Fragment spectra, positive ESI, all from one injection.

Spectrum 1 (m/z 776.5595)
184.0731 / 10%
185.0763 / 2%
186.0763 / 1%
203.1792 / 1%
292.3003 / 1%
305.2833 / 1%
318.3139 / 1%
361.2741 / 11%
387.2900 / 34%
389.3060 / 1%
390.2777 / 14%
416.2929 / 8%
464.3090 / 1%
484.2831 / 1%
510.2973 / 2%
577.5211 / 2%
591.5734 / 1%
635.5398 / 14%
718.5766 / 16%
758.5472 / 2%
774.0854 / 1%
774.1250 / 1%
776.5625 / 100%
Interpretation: Ion formula C45H79NO7P+; adduct and structure open. Likely class: Glycerophospholipids. Confidence 0.99. Eluted at 407 s.
Annotated peaks: 184.0731 C5H15NO4P+ | 361.2741 C23H37O3+ | 387.2900 C25H39O3+ | 510.2973 C27H45NO6P+ | 577.5211 C37H69O4+ | 635.5398 C43H71O3+ | 758.5472 C45H77NO6P+ | 776.5625 C45H79NO7P+ precursor

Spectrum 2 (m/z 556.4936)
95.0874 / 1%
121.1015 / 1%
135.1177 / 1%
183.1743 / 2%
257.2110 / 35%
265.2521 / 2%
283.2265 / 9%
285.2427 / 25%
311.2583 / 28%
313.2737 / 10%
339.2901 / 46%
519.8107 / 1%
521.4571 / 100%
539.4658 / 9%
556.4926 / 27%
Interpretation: [M+NH4]+ of DG 30:1, C33H62O5 (rule-based lipid annotation). Sum composition; the individual chains are not resolved. Eluted at 406 s.
Annotated peaks: 257.2110 C15H29O3+ | 283.2265 C17H31O3+ | 285.2427 C17H33O3+ | 311.2583 C19H35O3+ | 313.2737 C19H37O3+ | 339.2901 C21H39O3+ | 521.4571 C33H61O4+ | 539.4658 C33H63O5+ | 556.4926 C33H66NO5+ precursor

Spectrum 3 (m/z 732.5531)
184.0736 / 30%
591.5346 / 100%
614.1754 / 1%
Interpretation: Ion formula C40H79NO8P+; adduct and structure open. Likely class: Glycerophospholipids. Confidence 0.99. Eluted at 419 s.
Annotated peaks: 184.0736 C5H15NO4P+ | 591.5346 C38H71O4+

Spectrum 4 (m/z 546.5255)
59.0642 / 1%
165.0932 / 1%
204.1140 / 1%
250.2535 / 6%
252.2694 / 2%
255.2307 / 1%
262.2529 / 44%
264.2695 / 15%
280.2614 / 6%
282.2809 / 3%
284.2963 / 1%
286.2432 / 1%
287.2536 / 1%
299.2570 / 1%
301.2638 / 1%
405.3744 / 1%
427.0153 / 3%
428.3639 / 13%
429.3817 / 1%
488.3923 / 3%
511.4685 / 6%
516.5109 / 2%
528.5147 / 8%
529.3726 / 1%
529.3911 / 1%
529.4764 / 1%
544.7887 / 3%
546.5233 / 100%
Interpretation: Ion formula C36H68NO2+; adduct and structure open. Confidence 1.00. Eluted at 416 s.
Annotated peaks: 250.2535 C17H32N+ | 262.2529 C18H32N+ | 264.2695 C18H34N+ | 282.2809 C18H36NO+ | 528.5147 C36H66NO+ | 546.5233 C36H68NO2+ precursor

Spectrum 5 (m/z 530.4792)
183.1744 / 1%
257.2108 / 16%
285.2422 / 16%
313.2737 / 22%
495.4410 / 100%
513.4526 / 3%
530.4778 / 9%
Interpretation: DG 28:0, C31H60O5, [M+NH4]+; diacylglycerol by its class-specific fragments. Eluted at 403 s.
Annotated peaks: 257.2108 C15H29O3+ | 285.2422 C17H33O3+ | 313.2737 C19H37O3+ | 495.4410 C31H59O4+ | 530.4778 C31H64NO5+ precursor

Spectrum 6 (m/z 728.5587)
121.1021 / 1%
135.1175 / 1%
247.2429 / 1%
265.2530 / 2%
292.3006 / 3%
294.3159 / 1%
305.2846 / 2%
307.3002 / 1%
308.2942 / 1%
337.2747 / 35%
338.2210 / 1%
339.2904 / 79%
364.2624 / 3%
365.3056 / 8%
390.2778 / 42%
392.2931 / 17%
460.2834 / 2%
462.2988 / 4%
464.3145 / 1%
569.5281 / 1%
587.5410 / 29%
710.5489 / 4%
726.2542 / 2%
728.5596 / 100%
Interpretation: C41H79NO7P+; most likely C41H78NO7P as [M+H]+. No structure assigned. Likely class: Glycerophospholipids. Confidence 0.99. Eluted at 429 s.
Annotated peaks: 337.2747 C21H37O3+ | 339.2904 C21H39O3+ | 365.3056 C23H41O3+ | 462.2988 C23H45NO6P+ | 587.5410 C39H71O3+ | 710.5489 C41H77NO6P+ | 728.5596 C41H79NO7P+ precursor

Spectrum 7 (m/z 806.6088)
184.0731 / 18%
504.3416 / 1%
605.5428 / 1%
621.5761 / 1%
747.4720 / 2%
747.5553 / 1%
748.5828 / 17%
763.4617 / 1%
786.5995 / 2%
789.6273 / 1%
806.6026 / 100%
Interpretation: Level 4: C47H85NO7P+. Eluted at 402 s.
Annotated peaks: 184.0731 C5H15NO4P+ | 806.6026 C47H85NO7P+ precursor

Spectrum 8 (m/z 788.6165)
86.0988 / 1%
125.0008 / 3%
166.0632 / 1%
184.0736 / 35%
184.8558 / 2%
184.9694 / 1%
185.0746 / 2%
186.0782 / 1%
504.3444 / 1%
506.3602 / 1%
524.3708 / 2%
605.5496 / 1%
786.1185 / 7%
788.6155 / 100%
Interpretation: [M+H]+ of PC 36:1, C44H86NO8P (rule-based lipid annotation). Eluted at 430 s.
Annotated peaks: 125.0008 C2H6O4P+ | 184.0736 C5H15NO4P+ | 524.3708 C26H55NO7P+ | 788.6155 C44H87NO8P+ precursor

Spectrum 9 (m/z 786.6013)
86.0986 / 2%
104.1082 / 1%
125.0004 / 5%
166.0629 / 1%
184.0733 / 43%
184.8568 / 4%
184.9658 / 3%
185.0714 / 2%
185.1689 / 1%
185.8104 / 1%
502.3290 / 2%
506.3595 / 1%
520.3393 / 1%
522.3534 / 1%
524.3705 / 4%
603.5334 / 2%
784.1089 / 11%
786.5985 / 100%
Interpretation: Fragments are those of a phosphatidylcholine. Mass fits PC 36:2, C44H84NO8P, as [M+H]+. Eluted at 404 s.
Annotated peaks: 125.0004 C2H6O4P+ | 184.0733 C5H15NO4P+ | 524.3705 C26H55NO7P+ | 786.5985 C44H85NO8P+ precursor

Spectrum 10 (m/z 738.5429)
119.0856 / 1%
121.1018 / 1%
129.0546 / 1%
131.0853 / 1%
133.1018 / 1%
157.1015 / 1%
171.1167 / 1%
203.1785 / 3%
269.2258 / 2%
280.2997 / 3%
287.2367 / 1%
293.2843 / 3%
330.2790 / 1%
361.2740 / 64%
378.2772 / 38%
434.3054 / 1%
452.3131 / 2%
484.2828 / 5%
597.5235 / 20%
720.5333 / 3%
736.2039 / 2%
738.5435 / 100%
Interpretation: C42H77NO7P+; most likely C42H76NO7P as [M+H]+. No structure assigned. Confidence 0.99. Eluted at 408 s.
Annotated peaks: 203.1785 C15H23+ | 280.2997 C19H38N+ | 293.2843 C20H37O+ | 361.2740 C23H37O3+ | 378.2772 C19H41NO4P+ | 484.2828 C25H43NO6P+ | 597.5235 C40H69O3+ | 720.5333 C42H75NO6P+ | 738.5435 C42H77NO7P+ precursor

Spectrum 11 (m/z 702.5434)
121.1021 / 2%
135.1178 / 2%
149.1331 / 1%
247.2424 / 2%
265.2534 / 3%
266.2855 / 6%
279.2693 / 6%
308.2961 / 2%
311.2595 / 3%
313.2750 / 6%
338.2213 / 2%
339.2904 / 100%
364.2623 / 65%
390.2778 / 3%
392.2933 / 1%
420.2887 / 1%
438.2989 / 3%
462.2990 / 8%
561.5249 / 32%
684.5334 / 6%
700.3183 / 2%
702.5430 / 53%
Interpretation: C39H77NO7P+; most likely C39H76NO7P as [M+H]+. No structure assigned. Confidence 1.00. Eluted at 421 s.
Annotated peaks: 266.2855 C18H36N+ | 279.2693 C19H35O+ | 313.2750 C19H37O3+ | 339.2904 C21H39O3+ | 462.2990 C23H45NO6P+ | 561.5249 C37H69O3+ | 684.5334 C39H75NO6P+ | 702.5430 C39H77NO7P+ precursor

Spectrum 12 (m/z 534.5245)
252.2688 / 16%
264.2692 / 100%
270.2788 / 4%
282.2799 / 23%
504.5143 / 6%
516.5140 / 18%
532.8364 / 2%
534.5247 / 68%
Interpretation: Ion formula C35H68NO2+; adduct and structure open. Confidence 1.00. Eluted at 420 s.
Annotated peaks: 252.2688 C17H34N+ | 264.2692 C18H34N+ | 282.2799 C18H36NO+ | 504.5143 C34H66NO+ | 516.5140 C35H66NO+ | 534.5247 C35H68NO2+ precursor

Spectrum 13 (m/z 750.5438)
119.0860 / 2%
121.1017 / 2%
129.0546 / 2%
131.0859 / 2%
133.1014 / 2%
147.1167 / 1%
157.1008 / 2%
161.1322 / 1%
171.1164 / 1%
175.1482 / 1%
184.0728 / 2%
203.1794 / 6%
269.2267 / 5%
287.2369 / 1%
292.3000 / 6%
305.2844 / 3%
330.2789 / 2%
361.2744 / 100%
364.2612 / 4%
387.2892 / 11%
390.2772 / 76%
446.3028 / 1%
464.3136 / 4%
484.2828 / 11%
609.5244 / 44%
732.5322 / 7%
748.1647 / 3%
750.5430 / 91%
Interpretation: C43H77NO7P+; most likely C43H76NO7P as [M+H]+. No structure assigned. Likely class: Glycerophospholipids. Confidence 0.99. Eluted at 403 s.
Annotated peaks: 203.1794 C15H23+ | 269.2267 C20H29+ | 292.3000 C20H38N+ | 361.2744 C23H37O3+ | 364.2612 C18H39NO4P+ | 387.2892 C25H39O3+ | 390.2772 C20H41NO4P+ | 484.2828 C25H43NO6P+ | 609.5244 C41H69O3+ | 732.5322 C43H75NO6P+ | 750.5430 C43H77NO7P+ precursor

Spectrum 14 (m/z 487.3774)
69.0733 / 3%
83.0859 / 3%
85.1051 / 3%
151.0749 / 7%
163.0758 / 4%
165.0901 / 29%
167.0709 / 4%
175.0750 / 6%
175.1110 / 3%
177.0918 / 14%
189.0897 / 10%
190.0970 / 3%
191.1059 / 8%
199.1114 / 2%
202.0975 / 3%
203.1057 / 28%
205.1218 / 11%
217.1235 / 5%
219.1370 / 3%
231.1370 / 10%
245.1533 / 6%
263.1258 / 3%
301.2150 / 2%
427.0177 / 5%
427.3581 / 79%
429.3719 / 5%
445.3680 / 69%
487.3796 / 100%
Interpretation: Ion formula C31H51O4+; adduct and structure open. Likely class: Prenol lipids. Confidence 1.00. Eluted at 400 s.
Annotated peaks: 151.0749 C9H11O2+ | 163.0758 C10H11O2+ | 167.0709 C9H11O3+ | 175.0750 C11H11O2+ | 177.0918 C11H13O2+ | 191.1059 C12H15O2+ | 203.1057 C13H15O2+ | 205.1218 C13H17O2+ | 217.1235 C14H17O2+ | 231.1370 C15H19O2+ | 245.1533 C16H21O2+ | 427.3581 C29H47O2+ | 429.3719 C29H49O2+ | 445.3680 C29H49O3+ | 487.3796 C31H51O4+ precursor

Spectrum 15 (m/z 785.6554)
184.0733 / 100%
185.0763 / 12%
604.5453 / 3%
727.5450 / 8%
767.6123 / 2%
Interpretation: sphingomyelin; SM 40:2;O2; C45H89N2O6P; [M+H]+. Only the total of carbons and double bonds is known. Eluted at 412 s.
Annotated peaks: 184.0733 C5H15NO4P+

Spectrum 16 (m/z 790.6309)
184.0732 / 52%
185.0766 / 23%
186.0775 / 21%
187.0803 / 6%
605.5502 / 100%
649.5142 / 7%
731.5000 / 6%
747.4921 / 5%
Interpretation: Lipid: PC 36:0 (C44H88NO8P, [M+H]+). Eluted at 408 s.
Annotated peaks: 184.0732 C5H15NO4P+ | 605.5502 C39H73O4+ | 649.5142 C36H74O7P+

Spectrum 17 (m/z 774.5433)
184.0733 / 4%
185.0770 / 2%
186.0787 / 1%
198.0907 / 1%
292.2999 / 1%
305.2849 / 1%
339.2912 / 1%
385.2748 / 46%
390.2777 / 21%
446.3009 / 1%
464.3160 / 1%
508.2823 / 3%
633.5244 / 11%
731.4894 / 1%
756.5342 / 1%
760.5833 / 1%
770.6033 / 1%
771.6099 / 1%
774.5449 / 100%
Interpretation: Ion formula C45H77NO7P+; adduct and structure open. Likely class: Glycerophospholipids. Confidence 1.00. Eluted at 397 s.
Annotated peaks: 184.0733 C5H15NO4P+ | 385.2748 C25H37O3+ | 508.2823 C27H43NO6P+ | 633.5244 C43H69O3+ | 774.5449 C45H77NO7P+ precursor

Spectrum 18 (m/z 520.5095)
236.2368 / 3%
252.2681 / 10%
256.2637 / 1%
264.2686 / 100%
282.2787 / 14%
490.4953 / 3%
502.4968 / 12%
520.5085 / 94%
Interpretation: Ion formula C34H66NO2+; adduct and structure open. Likely class: Sphingolipids. Confidence 1.00. Eluted at 405 s.
Annotated peaks: 252.2681 C17H34N+ | 264.2686 C18H34N+ | 282.2787 C18H36NO+ | 502.4968 C34H64NO+ | 520.5085 C34H66NO2+ precursor

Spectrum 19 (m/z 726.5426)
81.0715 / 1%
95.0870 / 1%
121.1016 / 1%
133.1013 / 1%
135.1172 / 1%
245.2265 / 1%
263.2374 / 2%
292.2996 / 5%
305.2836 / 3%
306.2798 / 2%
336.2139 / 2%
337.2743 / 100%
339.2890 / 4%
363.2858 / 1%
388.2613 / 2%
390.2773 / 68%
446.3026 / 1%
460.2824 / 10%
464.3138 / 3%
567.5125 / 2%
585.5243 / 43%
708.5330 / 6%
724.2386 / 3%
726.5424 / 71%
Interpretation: [M+H]+ of PE O-36:4, C41H76NO7P. Confidence 0.99. Eluted at 403 s.
Annotated peaks: 292.2996 C20H38N+ | 337.2743 C21H37O3+ | 339.2890 C21H39O3+ | 460.2824 C23H43NO6P+ | 585.5243 C39H69O3+ | 708.5330 C41H75NO6P+ | 726.5424 C41H77NO7P+ precursor

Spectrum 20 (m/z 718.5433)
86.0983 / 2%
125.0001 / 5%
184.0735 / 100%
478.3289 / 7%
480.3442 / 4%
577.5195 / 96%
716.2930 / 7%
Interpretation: Ion formula C39H77NO8P+; adduct and structure open. Likely class: Glycerophospholipids. Confidence 0.99. Eluted at 407 s.
Annotated peaks: 125.0001 C2H6O4P+ | 184.0735 C5H15NO4P+ | 478.3289 C24H49NO6P+ | 577.5195 C37H69O4+

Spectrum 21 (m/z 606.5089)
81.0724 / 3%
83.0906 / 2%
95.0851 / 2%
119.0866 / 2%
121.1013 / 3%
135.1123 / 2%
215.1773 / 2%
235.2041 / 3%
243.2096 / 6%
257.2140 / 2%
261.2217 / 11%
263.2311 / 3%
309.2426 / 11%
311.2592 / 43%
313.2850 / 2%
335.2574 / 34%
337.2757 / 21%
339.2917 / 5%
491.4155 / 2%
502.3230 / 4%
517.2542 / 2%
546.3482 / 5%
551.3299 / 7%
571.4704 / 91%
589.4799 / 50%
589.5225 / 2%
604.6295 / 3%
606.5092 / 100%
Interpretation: Level 3: DG 34:4 | C37H64O5 | [M+NH4]+. Eluted at 406 s.
Annotated peaks: 243.2096 C18H27+ | 261.2217 C18H29O+ | 309.2426 C19H33O3+ | 311.2592 C19H35O3+ | 335.2574 C21H35O3+ | 337.2757 C21H37O3+ | 339.2917 C21H39O3+ | 571.4704 C37H63O4+ | 589.4799 C37H65O5+ | 606.5092 C37H68NO5+ precursor

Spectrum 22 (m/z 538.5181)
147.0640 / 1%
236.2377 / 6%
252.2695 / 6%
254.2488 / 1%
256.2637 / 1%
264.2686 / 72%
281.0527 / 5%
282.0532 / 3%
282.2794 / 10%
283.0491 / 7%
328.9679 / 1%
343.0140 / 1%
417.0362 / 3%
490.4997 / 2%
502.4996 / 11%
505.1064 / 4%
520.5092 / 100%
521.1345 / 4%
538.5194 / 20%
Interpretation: Lipid: Cer 18:1;O2/16:0 (C34H67NO3, [M+H]+). Eluted at 408 s.
Annotated peaks: 236.2377 C16H30N+ | 252.2695 C17H34N+ | 264.2686 C18H34N+ | 282.2794 C18H36NO+ | 502.4996 C34H64NO+ | 520.5092 C34H66NO2+ | 538.5194 C34H68NO3+ precursor

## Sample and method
Source: Homo sapiens
Run details: method: QTOF positive mode; material: white subcutaneous adipose tissue
Study: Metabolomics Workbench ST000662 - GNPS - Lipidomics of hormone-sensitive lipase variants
